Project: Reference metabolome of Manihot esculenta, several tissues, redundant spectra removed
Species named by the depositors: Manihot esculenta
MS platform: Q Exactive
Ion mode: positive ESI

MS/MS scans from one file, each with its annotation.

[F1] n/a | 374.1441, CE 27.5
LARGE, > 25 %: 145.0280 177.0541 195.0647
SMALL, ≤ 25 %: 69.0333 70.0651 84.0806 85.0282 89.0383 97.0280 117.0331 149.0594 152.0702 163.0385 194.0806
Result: Ion formula C16H24NO9+; adduct and structure open.
Peak assignments: 195.0647 C10H11O4+ loss of C6H13NO5 | 194.0806 C10H12NO3+ loss of C6H12O6 | 177.0541 C10H9O3+ loss of C6H15NO6 | 163.0385 C9H7O3+ | 152.0702 C8H10NO2+ | 149.0594 C9H9O2+ | 145.0280 C9H5O2+ | 117.0331 C8H5O+ | 97.0280 C5H5O2+ | 89.0383 C7H5+ | 85.0282 C4H5O2+ | 69.0333 C4H5O+

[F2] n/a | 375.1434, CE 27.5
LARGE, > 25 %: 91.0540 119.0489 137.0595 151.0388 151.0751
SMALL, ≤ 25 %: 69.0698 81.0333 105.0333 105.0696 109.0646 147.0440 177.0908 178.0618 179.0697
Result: Formula C20H22O7 ([M+H]+), rings plus double bonds: 10. No structure assigned.
Peak assignments: 179.0697 C10H11O3+ loss of C10H12O4 | 178.0618 C10H10O3+• | 177.0908 C11H13O2+ loss of C9H10O5 | 151.0751 C9H11O2+ | 151.0388 C8H7O3+ | 147.0440 C9H7O2+ | 137.0595 C8H9O2+ | 119.0489 C8H7O+ | 109.0646 C7H9O+ | 105.0696 C8H9+ | 105.0333 C7H5O+ | 91.0540 C7H7+ | 81.0333 C5H5O+ | 69.0698 C5H9+

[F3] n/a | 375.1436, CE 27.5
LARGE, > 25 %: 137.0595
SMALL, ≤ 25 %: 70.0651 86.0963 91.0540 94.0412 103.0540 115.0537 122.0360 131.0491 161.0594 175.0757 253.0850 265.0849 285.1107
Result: Ion formula C20H23O7+; adduct and structure open.
Peak assignments: 161.0594 C10H9O2+ | 137.0595 C8H9O2+ | 131.0491 C9H7O+ | 122.0360 C7H6O2+• | 103.0540 C8H7+
Possible structures for C20H22O7 [M+H]+ (probability): Nortrachelogenin, COc1cc(CC2COC(=O)C2(O)Cc2ccc(O)c(OC)c2)ccc1O (0.06) | COc1cc(C2OCC3(OC3c3ccc(O)c(OC)c3)C2CO)ccc1O (0.04) | something else (0.90)

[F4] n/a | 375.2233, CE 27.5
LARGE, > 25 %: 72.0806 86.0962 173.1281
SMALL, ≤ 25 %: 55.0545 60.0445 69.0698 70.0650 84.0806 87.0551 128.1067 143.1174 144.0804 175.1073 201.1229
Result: Ion C16H31N4O6+, likely [M+H]+ of C16H30N4O6; structure open. Class: Polypeptides.
Peak assignments: 201.1229 C9H17N2O3+ loss of C7H14N2O3 | 175.1073 C7H15N2O3+ | 173.1281 C8H17N2O2+ | 144.0804 C10H10N+ | 143.1174 C7H15N2O+ | 128.1067 C7H14NO+ | 87.0551 C3H7N2O+ | 86.0962 C5H12N+ | 84.0806 C5H10N+ | 72.0806 C4H10N+ | 70.0650 C4H8N+ | 69.0698 C5H9+ | 60.0445 C2H6NO+ | 55.0545 C4H7+

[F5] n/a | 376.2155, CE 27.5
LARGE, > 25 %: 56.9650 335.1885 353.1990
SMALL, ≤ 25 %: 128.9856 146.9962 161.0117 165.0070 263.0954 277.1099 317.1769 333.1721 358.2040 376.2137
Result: Not annotated.

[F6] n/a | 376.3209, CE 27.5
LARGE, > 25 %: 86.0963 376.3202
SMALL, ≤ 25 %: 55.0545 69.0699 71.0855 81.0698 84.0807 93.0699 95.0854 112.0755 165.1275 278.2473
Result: Ion C24H42NO2+, likely [M+H]+ of C24H41NO2; structure open.
Peak assignments: 376.3202 precursor | 278.2473 C18H32NO+ loss of C6H10O | 165.1275 C11H17O+ | 112.0755 C6H10NO+ | 86.0963 C5H12N+ | 84.0807 C5H10N+ | 71.0855 C5H11+ | 69.0699 C5H9+

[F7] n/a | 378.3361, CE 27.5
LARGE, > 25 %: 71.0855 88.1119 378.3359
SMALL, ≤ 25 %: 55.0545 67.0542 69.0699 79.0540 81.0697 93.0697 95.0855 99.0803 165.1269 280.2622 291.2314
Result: Ion C24H44NO2+, likely [M+H]+ of C24H43NO2; structure open.
Peak assignments: 378.3359 precursor | 291.2314 C19H31O2+ loss of C5H13N | 280.2622 C18H34NO+ loss of C6H10O | 165.1269 C11H17O+ | 99.0803 C6H11O+ | 95.0855 C7H11+ | 93.0697 C7H9+ | 88.1119 C5H14N+ | 81.0697 C6H9+ | 79.0540 C6H7+ | 71.0855 C5H11+ | 69.0699 C5H9+ | 67.0542 C5H7+ | 55.0545 C4H7+

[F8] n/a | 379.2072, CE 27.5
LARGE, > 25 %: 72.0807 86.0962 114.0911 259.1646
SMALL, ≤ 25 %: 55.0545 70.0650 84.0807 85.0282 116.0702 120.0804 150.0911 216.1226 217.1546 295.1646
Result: Ion C16H31N2O8+, likely [M+H]+ of C16H30N2O8; structure open.
Peak assignments: 295.1646 C15H23N2O4+ loss of CH8O4 | 259.1646 C12H23N2O4+ loss of C4H8O4 | 217.1546 C10H21N2O3+ loss of C6H10O5 | 216.1226 C10H18NO4+ loss of C6H13NO4 | 150.0911 C9H12NO+ | 120.0804 C8H10N+ | 116.0702 C5H10NO2+ | 114.0911 C6H12NO+ | 86.0962 C5H12N+ | 85.0282 C4H5O2+ | 84.0807 C5H10N+ | 72.0807 C4H10N+ | 70.0650 C4H8N+ | 55.0545 C4H7+

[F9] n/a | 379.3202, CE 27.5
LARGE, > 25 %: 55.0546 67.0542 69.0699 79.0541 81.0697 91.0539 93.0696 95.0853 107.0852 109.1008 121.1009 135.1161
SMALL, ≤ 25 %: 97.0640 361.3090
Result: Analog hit: FA 20:2 | [M+H]+ | delta +70.0419 | +C4H6O. Ion C24H43O3+, neutral C24H42O3. The scaffold is a hypothesis.
Peak assignments: 361.3090 C24H41O2+ loss of H2O | 135.1161 C10H15+ | 121.1009 C9H13+ | 109.1008 C8H13+ | 107.0852 C8H11+ | 97.0640 C6H9O+ | 95.0853 C7H11+ | 93.0696 C7H9+ | 91.0539 C7H7+ | 81.0697 C6H9+ | 79.0541 C6H7+ | 67.0542 C5H7+

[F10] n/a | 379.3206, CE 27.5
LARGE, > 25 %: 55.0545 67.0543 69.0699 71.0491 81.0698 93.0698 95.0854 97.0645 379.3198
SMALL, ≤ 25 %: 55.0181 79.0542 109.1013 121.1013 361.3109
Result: Ion formula C24H43O3+; adduct and structure open.
Peak assignments: 379.3198 precursor | 121.1013 C9H13+ | 109.1013 C8H13+ | 97.0645 C6H9O+ | 95.0854 C7H11+ | 93.0698 C7H9+ | 81.0698 C6H9+ | 79.0542 C6H7+ | 71.0491 C4H7O+ | 69.0699 C5H9+ | 67.0543 C5H7+ | 55.0545 C4H7+ | 55.0181 C3H3O+

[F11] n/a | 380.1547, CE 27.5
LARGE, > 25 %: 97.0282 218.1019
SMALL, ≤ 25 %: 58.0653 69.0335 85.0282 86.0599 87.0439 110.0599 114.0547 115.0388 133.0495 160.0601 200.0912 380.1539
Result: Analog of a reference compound (CC(C)C(C#N)OC1OC(COC2OCC(O)(CO)C2O)C(O)C(O)C1O); mass difference -14.0157, -CH2. Formula C15H25NO10, [M+H]+. The scaffold is a hypothesis.
Peak assignments: 380.1539 precursor | 218.1019 C9H16NO5+ loss of C6H10O5 | 115.0388 C5H7O3+ | 114.0547 C5H8NO2+ | 110.0599 C6H8NO+ | 97.0282 C5H5O2+ | 85.0282 C4H5O2+

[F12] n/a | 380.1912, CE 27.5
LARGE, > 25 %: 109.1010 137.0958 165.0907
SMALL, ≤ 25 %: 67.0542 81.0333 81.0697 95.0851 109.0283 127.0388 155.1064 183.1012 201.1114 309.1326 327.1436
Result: Ion C16H30NO9+, likely [M+NH4]+ of C16H26O9; structure open.
Peak assignments: 327.1436 C16H23O7+ loss of 2 H2O + NH3 | 309.1326 C16H21O6+ loss of H9NO3 | 201.1114 C10H17O4+ loss of C6H13NO5 | 183.1012 C10H15O3+ loss of C6H15NO6 | 165.0907 C10H13O2+ | 155.1064 C9H15O2+ | 137.0958 C9H13O+ | 127.0388 C6H7O3+ | 109.1010 C8H13+ | 109.0283 C6H5O2+ | 95.0851 C7H11+ | 81.0697 C6H9+ | 81.0333 C5H5O+ | 67.0542 C5H7+

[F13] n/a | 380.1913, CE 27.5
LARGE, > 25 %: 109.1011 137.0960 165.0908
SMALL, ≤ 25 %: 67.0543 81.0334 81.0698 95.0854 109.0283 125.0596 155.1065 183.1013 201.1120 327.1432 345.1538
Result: Ion C16H30NO9+, likely [M+NH4]+ of C16H26O9; structure open.
Peak assignments: 345.1538 C16H25O8+ loss of H2O + NH3 | 327.1432 C16H23O7+ loss of 2 H2O + NH3 | 201.1120 C10H17O4+ loss of C6H13NO5 | 183.1013 C10H15O3+ loss of C6H15NO6 | 165.0908 C10H13O2+ | 155.1065 C9H15O2+ | 137.0960 C9H13O+ | 125.0596 C7H9O2+ | 109.1011 C8H13+ | 109.0283 C6H5O2+ | 95.0854 C7H11+ | 81.0698 C6H9+ | 81.0334 C5H5O+ | 67.0543 C5H7+

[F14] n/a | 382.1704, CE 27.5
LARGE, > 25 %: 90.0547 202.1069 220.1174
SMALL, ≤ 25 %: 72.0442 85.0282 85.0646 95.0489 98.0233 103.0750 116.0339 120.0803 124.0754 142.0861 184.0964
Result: Ion formula C15H28NO10+; adduct and structure open. Class: Fatty Acyls.
Peak assignments: 220.1174 C9H18NO5+ loss of C6H10O5 | 202.1069 C9H16NO4+ loss of C6H12O6 | 184.0964 C9H14NO3+ loss of C6H14O7 | 142.0861 C7H12NO2+ | 124.0754 C7H10NO+ | 120.0803 C8H10N+ | 116.0339 C4H6NO3+ | 103.0750 C5H11O2+ | 98.0233 C4H4NO2+ | 95.0489 C6H7O+ | 90.0547 C3H8NO2+ | 85.0646 C5H9O+ | 85.0282 C4H5O2+ | 72.0442 C3H6NO+

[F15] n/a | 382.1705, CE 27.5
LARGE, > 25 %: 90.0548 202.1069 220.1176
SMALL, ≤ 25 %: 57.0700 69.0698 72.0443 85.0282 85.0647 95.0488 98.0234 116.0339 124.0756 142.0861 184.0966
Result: Ion formula C15H28NO10+; adduct and structure open.
Peak assignments: 220.1176 C9H18NO5+ loss of C6H10O5 | 202.1069 C9H16NO4+ loss of C6H12O6 | 184.0966 C9H14NO3+ loss of C6H14O7 | 142.0861 C7H12NO2+ | 124.0756 C7H10NO+ | 116.0339 C4H6NO3+ | 98.0234 C4H4NO2+ | 95.0488 C6H7O+ | 90.0548 C3H8NO2+ | 85.0647 C5H9O+ | 85.0282 C4H5O2+ | 72.0443 C3H6NO+ | 69.0698 C5H9+ | 57.0700 C4H9+

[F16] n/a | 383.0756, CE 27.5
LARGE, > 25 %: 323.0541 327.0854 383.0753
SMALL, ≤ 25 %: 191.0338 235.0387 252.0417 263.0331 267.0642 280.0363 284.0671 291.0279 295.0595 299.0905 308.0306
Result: C20H15O8+ fits the precursor and fragments; [M+H]+ of C20H14O8. Structure not assigned.
Peak assignments: 383.0753 precursor | 327.0854 C18H15O6+ loss of C2O2 | 323.0541 C18H11O6+ loss of C2H4O2 | 299.0905 C17H15O5+ loss of C3O3 | 295.0595 C17H11O5+ loss of C3H4O3 | 284.0671 C16H12O5+• | 267.0642 C16H11O4+ loss of C4H4O4 | 252.0417 C15H8O4+• | 191.0338 C10H7O4+ loss of C10H8O4

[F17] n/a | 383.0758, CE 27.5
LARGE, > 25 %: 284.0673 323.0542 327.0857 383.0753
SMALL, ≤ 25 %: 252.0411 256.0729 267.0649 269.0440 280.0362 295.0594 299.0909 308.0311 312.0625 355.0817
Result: Ion C20H15O8+, likely [M+H]+ of C20H14O8; structure open.
Peak assignments: 383.0753 precursor | 355.0817 C19H15O7+ loss of CO | 327.0857 C18H15O6+ loss of C2O2 | 323.0542 C18H11O6+ loss of C2H4O2 | 312.0625 C17H12O6+• | 299.0909 C17H15O5+ loss of C3O3 | 295.0594 C17H11O5+ loss of C3H4O3 | 284.0673 C16H12O5+• | 269.0440 C15H9O5+ loss of C5H6O3 | 267.0649 C16H11O4+ loss of C4H4O4 | 256.0729 C15H12O4+• | 252.0411 C15H8O4+•

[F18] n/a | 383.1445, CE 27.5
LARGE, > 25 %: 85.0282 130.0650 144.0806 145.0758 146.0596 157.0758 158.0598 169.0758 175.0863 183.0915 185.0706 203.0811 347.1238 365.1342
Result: Ion C17H23N2O8+, likely [M+H]+ of C17H22N2O8; structure open.
Peak assignments: 365.1342 C17H21N2O7+ loss of H2O | 347.1238 C17H19N2O6+ loss of 2 H2O | 203.0811 C11H11N2O2+ loss of C6H12O6 | 185.0706 C11H9N2O+ loss of C6H14O7 | 183.0915 C12H11N2+ | 175.0863 C10H11N2O+ | 169.0758 C11H9N2+ | 158.0598 C10H8NO+ | 157.0758 C10H9N2+ | 146.0596 C9H8NO+ | 145.0758 C9H9N2+ | 144.0806 C10H10N+ | 130.0650 C9H8N+ | 85.0282 C4H5O2+

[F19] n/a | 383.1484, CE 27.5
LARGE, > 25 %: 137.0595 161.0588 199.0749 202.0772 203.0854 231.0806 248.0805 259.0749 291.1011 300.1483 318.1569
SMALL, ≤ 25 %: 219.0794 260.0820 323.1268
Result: Ion formula C22H23O6+; adduct and structure open.
Peak assignments: 323.1268 C20H19O4+ loss of C2H4O2 | 291.1011 C19H15O3+ loss of C3H8O3 | 260.0820 C18H12O2+• | 231.0806 C17H11O+ loss of C5H12O5 | 219.0794 C16H11O+ loss of C6H12O5 | 203.0854 C16H11+ loss of C6H12O6 | 202.0772 C16H10+• | 199.0749 C13H11O2+ loss of C9H12O4 | 161.0588 C10H9O2+ | 137.0595 C8H9O2+

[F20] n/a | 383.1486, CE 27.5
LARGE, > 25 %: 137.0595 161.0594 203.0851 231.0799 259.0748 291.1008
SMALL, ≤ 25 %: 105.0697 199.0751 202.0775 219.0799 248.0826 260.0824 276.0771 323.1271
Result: Ion formula C22H23O6+; adduct and structure open.
Peak assignments: 323.1271 C20H19O4+ loss of C2H4O2 | 291.1008 C19H15O3+ loss of C3H8O3 | 276.0771 C18H12O3+• | 260.0824 C18H12O2+• | 248.0826 C17H12O2+• | 231.0799 C17H11O+ loss of C5H12O5 | 219.0799 C16H11O+ loss of C6H12O5 | 203.0851 C16H11+ loss of C6H12O6 | 202.0775 C16H10+• | 199.0751 C13H11O2+ loss of C9H12O4 | 161.0594 C10H9O2+ | 137.0595 C8H9O2+ | 105.0697 C8H9+
